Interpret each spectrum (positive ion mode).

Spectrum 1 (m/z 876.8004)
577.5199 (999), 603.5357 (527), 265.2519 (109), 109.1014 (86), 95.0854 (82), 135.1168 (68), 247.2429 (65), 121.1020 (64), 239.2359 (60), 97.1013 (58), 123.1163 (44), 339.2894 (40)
Level 3: TG 52:2 | C55H102O6 | [M+NH4]+. RT 28.2 min.
Assigned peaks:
- m/z 95.0854 C7H11+
- m/z 97.1013 C7H13+
- m/z 109.1014 C8H13+
- m/z 121.1020 C9H13+
- m/z 123.1163 C9H15+
- m/z 135.1168 C10H15+
- m/z 247.2429 C18H31+
- m/z 265.2519 C18H33O+
- m/z 339.2894 C21H39O3+
- m/z 577.5199 C37H69O4+
- m/z 603.5357 C39H71O4+

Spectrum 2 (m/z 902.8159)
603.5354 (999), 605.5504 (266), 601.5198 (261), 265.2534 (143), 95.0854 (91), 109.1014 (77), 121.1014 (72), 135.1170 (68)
triacylglycerol; TG 54:3; C57H104O6; [M+NH4]+. Sum composition; the individual chains are not resolved. RT 28.3 min.
Assigned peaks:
- m/z 95.0854 C7H11+
- m/z 109.1014 C8H13+
- m/z 121.1014 C9H13+
- m/z 135.1170 C10H15+
- m/z 265.2534 C18H33O+
- m/z 601.5198 C39H69O4+
- m/z 603.5354 C39H71O4+
- m/z 605.5504 C39H73O4+

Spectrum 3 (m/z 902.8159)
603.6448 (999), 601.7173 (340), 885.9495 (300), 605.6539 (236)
Best ion formula, uncertain: C57H108NO6+. RT 28.3 min.
Assigned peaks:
- m/z 603.6448 C42H83O+

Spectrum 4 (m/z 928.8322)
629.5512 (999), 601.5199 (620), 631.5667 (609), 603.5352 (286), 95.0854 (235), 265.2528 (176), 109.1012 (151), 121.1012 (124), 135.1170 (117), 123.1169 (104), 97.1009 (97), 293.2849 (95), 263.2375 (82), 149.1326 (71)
Level 3: TG 56:4 | C59H106O6 | [M+NH4]+. Only the total of carbons and double bonds is known. RT 28.2 min.
Assigned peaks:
- m/z 95.0854 C7H11+
- m/z 97.1009 C7H13+
- m/z 109.1012 C8H13+
- m/z 121.1012 C9H13+
- m/z 123.1169 C9H15+
- m/z 135.1170 C10H15+
- m/z 149.1326 C11H17+
- m/z 263.2375 C18H31O+
- m/z 265.2528 C18H33O+
- m/z 293.2849 C20H37O+
- m/z 601.5199 C39H69O4+
- m/z 603.5352 C39H71O4+
- m/z 629.5512 C41H73O4+
- m/z 631.5667 C41H75O4+

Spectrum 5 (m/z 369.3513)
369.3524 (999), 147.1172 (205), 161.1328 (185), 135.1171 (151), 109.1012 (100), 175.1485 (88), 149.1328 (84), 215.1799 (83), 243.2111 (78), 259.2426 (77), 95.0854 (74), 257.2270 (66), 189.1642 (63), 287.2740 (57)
The ion is C27H45+. Class: Steroids and steroid derivatives. RT 28.2 min.
Assigned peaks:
- m/z 95.0854 C7H11+
- m/z 109.1012 C8H13+
- m/z 135.1171 C10H15+
- m/z 147.1172 C11H15+
- m/z 149.1328 C11H17+
- m/z 161.1328 C12H17+
- m/z 175.1485 C13H19+ (loss of C14H26)
- m/z 189.1642 C14H21+ (loss of C13H24)
- m/z 215.1799 C16H23+ (loss of C11H22)
- m/z 243.2111 C18H27+ (loss of C9H18)
- m/z 257.2270 C19H29+ (loss of C8H16)
- m/z 259.2426 C19H31+ (loss of C8H14)
- m/z 287.2740 C21H35+ (loss of C6H10)
- m/z 369.3524 C27H45+ (precursor)

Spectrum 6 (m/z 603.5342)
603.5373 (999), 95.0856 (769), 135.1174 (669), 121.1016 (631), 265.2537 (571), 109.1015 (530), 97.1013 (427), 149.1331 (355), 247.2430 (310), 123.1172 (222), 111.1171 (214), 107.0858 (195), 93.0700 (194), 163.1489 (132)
The ion is C39H71O4+. RT 28.1 min.
Assigned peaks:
- m/z 93.0700 C7H9+
- m/z 95.0856 C7H11+
- m/z 97.1013 C7H13+
- m/z 107.0858 C8H11+
- m/z 109.1015 C8H13+
- m/z 111.1171 C8H15+
- m/z 121.1016 C9H13+
- m/z 123.1172 C9H15+
- m/z 135.1174 C10H15+
- m/z 149.1331 C11H17+
- m/z 163.1489 C12H19+
- m/z 247.2430 C18H31+
- m/z 265.2537 C18H33O+
- m/z 603.5373 C39H71O4+ (precursor)

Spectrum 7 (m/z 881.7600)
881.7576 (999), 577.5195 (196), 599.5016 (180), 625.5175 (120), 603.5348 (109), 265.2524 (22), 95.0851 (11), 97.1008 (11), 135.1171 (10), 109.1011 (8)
C55H102NaO6+; most likely C55H102O6 as [M+Na]+. No structure assigned. Class: Glycerolipids. RT 28.2 min.
Assigned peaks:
- m/z 95.0851 C7H11+
- m/z 97.1008 C7H13+
- m/z 109.1011 C8H13+
- m/z 135.1171 C10H15+
- m/z 265.2524 C18H33O+
- m/z 625.5175 C39H70NaO4+
- m/z 881.7576 C55H102NaO6+ (precursor)

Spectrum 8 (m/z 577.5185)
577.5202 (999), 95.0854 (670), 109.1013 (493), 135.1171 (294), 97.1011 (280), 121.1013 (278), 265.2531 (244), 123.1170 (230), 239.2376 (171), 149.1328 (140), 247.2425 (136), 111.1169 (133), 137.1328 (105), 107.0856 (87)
The ion is C37H69O4+. Class: Glycerolipids. RT 28.2 min.
Assigned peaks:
- m/z 95.0854 C7H11+
- m/z 97.1011 C7H13+
- m/z 107.0856 C8H11+
- m/z 109.1013 C8H13+
- m/z 111.1169 C8H15+
- m/z 121.1013 C9H13+
- m/z 123.1170 C9H15+
- m/z 135.1171 C10H15+
- m/z 137.1328 C10H17+
- m/z 149.1328 C11H17+
- m/z 239.2376 C16H31O+
- m/z 247.2425 C18H31+
- m/z 265.2531 C18H33O+
- m/z 577.5202 C37H69O4+ (precursor)

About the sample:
Source: Homo sapiens
Mass spectrometer: LTQ Velos ETD
Preparation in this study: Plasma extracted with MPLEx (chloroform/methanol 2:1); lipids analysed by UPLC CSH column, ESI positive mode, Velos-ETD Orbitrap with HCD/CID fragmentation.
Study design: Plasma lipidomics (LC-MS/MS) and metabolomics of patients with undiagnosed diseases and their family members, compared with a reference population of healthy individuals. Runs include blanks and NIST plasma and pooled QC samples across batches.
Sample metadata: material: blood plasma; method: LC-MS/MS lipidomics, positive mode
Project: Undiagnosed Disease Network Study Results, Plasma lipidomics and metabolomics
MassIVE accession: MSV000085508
